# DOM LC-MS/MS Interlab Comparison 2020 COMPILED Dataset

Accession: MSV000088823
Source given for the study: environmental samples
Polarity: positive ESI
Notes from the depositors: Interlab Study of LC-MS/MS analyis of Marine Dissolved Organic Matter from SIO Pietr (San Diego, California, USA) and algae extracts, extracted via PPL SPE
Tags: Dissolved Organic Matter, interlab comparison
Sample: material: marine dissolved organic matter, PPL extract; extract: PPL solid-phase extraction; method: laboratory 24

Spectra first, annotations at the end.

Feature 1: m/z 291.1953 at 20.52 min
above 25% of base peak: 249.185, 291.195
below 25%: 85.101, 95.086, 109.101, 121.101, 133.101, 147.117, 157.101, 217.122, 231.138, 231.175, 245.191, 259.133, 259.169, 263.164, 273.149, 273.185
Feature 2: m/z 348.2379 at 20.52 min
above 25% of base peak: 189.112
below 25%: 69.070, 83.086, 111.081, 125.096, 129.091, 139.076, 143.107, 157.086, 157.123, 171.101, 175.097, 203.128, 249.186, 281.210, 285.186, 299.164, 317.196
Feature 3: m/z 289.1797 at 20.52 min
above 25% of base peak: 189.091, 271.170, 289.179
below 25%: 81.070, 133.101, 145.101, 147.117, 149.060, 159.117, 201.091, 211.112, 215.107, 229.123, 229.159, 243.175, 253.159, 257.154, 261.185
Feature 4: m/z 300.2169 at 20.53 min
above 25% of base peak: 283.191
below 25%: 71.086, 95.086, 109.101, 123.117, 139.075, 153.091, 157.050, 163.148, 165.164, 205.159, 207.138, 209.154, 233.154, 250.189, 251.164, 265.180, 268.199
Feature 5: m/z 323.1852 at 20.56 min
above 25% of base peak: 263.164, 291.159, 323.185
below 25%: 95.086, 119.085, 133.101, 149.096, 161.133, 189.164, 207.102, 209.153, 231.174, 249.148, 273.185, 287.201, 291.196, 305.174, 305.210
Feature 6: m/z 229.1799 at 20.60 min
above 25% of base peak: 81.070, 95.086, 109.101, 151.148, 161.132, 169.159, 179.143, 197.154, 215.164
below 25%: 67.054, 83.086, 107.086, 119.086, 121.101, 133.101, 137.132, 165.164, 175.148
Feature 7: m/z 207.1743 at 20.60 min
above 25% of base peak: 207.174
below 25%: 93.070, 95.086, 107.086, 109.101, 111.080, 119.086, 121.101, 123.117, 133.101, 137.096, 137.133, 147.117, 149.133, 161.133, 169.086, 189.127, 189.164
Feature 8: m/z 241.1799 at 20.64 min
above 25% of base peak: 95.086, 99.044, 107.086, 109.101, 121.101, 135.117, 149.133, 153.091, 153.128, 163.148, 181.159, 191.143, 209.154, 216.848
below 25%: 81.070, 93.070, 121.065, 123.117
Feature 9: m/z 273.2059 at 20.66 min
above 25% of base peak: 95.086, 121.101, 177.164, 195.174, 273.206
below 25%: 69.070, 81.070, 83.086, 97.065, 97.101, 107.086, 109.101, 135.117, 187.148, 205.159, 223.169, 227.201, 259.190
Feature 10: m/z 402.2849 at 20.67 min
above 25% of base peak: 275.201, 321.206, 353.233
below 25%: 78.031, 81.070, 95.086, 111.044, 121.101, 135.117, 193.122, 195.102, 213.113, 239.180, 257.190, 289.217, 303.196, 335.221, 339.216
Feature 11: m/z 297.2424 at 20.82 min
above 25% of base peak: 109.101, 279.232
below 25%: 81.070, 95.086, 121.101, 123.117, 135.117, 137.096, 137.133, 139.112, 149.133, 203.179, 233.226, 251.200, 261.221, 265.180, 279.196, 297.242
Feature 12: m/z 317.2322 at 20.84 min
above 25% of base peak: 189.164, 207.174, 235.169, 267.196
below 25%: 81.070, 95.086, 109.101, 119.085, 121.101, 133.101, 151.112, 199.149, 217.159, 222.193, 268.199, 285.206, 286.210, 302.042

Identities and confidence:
1 (291.1953): Ion formula C18H27O3+; adduct and structure open.
Fragment ions: 291.195 precursor; 273.185 C18H25O2+; 263.164 C16H23O3+; 259.169 C17H23O2+; 249.185 C16H25O2+; 245.191 C17H25O+; 231.175 C16H23O+; 231.138 C15H19O2+; 217.122 C14H17O2+; 157.101 C12H13+; 147.117 C11H15+; 133.101 C10H13+; 121.101 C9H13+; 109.101 C8H13+; 95.086 C7H11+; 85.101 C6H13+
2 (348.2379): Ion C17H34NO6+, likely [M+NH4]+ of C17H30O6; structure open.
Fragment ions: 317.196 C16H29O6+; 249.186 C16H25O2+; 203.128 C10H19O4+; 189.112 C9H17O4+; 175.097 C8H15O4+; 171.101 C9H15O3+; 157.123 C9H17O2+; 157.086 C8H13O3+; 143.107 C8H15O2+; 139.076 C8H11O2+; 129.091 C7H13O2+; 125.096 C8H13O+; 111.081 C7H11O+; 83.086 C6H11+; 69.070 C5H9+
3 (289.1797): Ion formula C18H25O3+; adduct and structure open.
Fragment ions: 289.179 precursor; 271.170 C18H23O2+; 261.185 C17H25O2+; 257.154 C17H21O2+; 253.159 C18H21O+; 243.175 C17H23O+; 229.159 C16H21O+; 229.123 C15H17O2+; 215.107 C14H15O2+; 211.112 C15H15O+; 201.091 C13H13O2+; 189.091 C12H13O2+; 159.117 C12H15+; 149.060 C9H9O2+; 147.117 C11H15+; 145.101 C11H13+; 133.101 C10H13+; 81.070 C6H9+
4 (300.2169): Ion formula C16H30NO4+; adduct and structure open.
Fragment ions: 283.191 C16H27O4+; 265.180 C16H25O3+; 251.164 C15H23O3+; 233.154 C15H21O2+; 209.154 C13H21O2+; 205.159 C14H21O+; 165.164 C12H21+; 163.148 C12H19+; 157.050 C7H9O4+; 123.117 C9H15+; 109.101 C8H13+; 95.086 C7H11+; 71.086 C5H11+
5 (323.1852): Ion C18H27O5+, likely [M+H]+ of C18H26O5; structure open.
Fragment ions: 323.185 precursor; 291.159 C17H23O4+; 263.164 C16H23O3+; 249.148 C15H21O3+; 207.102 C12H15O3+
6 (229.1799): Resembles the [M+H]+ spectrum of FA 12:1;O (m/z 215.1642); the precursor differs by +CH2. 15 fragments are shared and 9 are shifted. Formula C13H24O3, [M+H]+. The scaffold is a hypothesis.
Fragment ions: 197.154 C12H21O2+; 179.143 C12H19O+; 175.148 C13H19+; 169.159 C11H21O+; 161.132 C12H17+; 151.148 C11H19+; 137.132 C10H17+; 133.101 C10H13+; 121.101 C9H13+; 119.086 C9H11+; 109.101 C8H13+; 107.086 C8H11+; 95.086 C7H11+; 83.086 C6H11+; 81.070 C6H9+; 67.054 C5H7+
7 (207.1743): Ion formula C14H23O+; adduct and structure open.
Fragment ions: 207.174 precursor; 189.164 C14H21+; 161.133 C12H17+; 149.133 C11H17+; 147.117 C11H15+; 137.133 C10H17+; 137.096 C9H13O+; 133.101 C10H13+; 123.117 C9H15+; 121.101 C9H13+; 119.086 C9H11+; 111.080 C7H11O+; 109.101 C8H13+; 107.086 C8H11+; 95.086 C7H11+; 93.070 C7H9+
8 (241.1799): Ion C14H25O3+, likely [M+H]+ of C14H24O3; structure open.
Fragment ions: 209.154 C13H21O2+; 191.143 C13H19O+; 181.159 C12H21O+; 163.148 C12H19+; 153.128 C10H17O+; 153.091 C9H13O2+; 149.133 C11H17+; 135.117 C10H15+; 123.117 C9H15+; 121.101 C9H13+; 121.065 C8H9O+; 109.101 C8H13+; 107.086 C8H11+; 99.044 C5H7O2+; 95.086 C7H11+; 93.070 C7H9+; 81.070 C6H9+
9 (273.2059): Ion formula C15H29O4+; adduct and structure open.
Fragment ions: 273.206 precursor; 259.190 C14H27O4+; 227.201 C14H27O2+; 223.169 C14H23O2+; 205.159 C14H21O+; 195.174 C13H23O+; 187.148 C14H19+; 177.164 C13H21+; 135.117 C10H15+; 121.101 C9H13+; 109.101 C8H13+; 107.086 C8H11+; 97.101 C7H13+; 97.065 C6H9O+; 95.086 C7H11+; 83.086 C6H11+; 81.070 C6H9+; 69.070 C5H9+
10 (402.2849): Ion C21H40NO6+, likely [M+NH4]+ of C21H36O6; structure open.
Fragment ions: 353.233 C20H33O5+; 339.216 C19H31O5+; 335.221 C20H31O4+; 321.206 C19H29O4+; 303.196 C19H27O3+; 289.217 C19H29O2+; 275.201 C18H27O2+; 257.190 C18H25O+; 239.180 C18H23+; 213.113 C11H17O4+; 195.102 C11H15O3+; 193.122 C12H17O2+; 135.117 C10H15+; 121.101 C9H13+; 111.044 C6H7O2+; 95.086 C7H11+; 81.070 C6H9+
11 (297.2424): Ion formula C18H33O3+; adduct and structure open.
Fragment ions: 297.242 precursor; 279.232 C18H31O2+; 261.221 C18H29O+; 251.200 C16H27O2+; 233.226 C17H29+; 203.179 C15H23+; 149.133 C11H17+; 139.112 C9H15O+; 137.133 C10H17+; 137.096 C9H13O+; 135.117 C10H15+; 123.117 C9H15+; 121.101 C9H13+; 109.101 C8H13+; 95.086 C7H11+; 81.070 C6H9+
12 (317.2322): Ion C17H33O5+, likely [M+H]+ of C17H32O5; structure open.
Fragment ions: 285.206 C16H29O4+; 267.196 C16H27O3+; 235.169 C15H23O2+; 217.159 C15H21O+; 207.174 C14H23O+; 199.149 C15H19+; 189.164 C14H21+; 151.112 C10H15O+; 133.101 C10H13+; 121.101 C9H13+; 119.085 C9H11+; 109.101 C8H13+; 95.086 C7H11+; 81.070 C6H9+
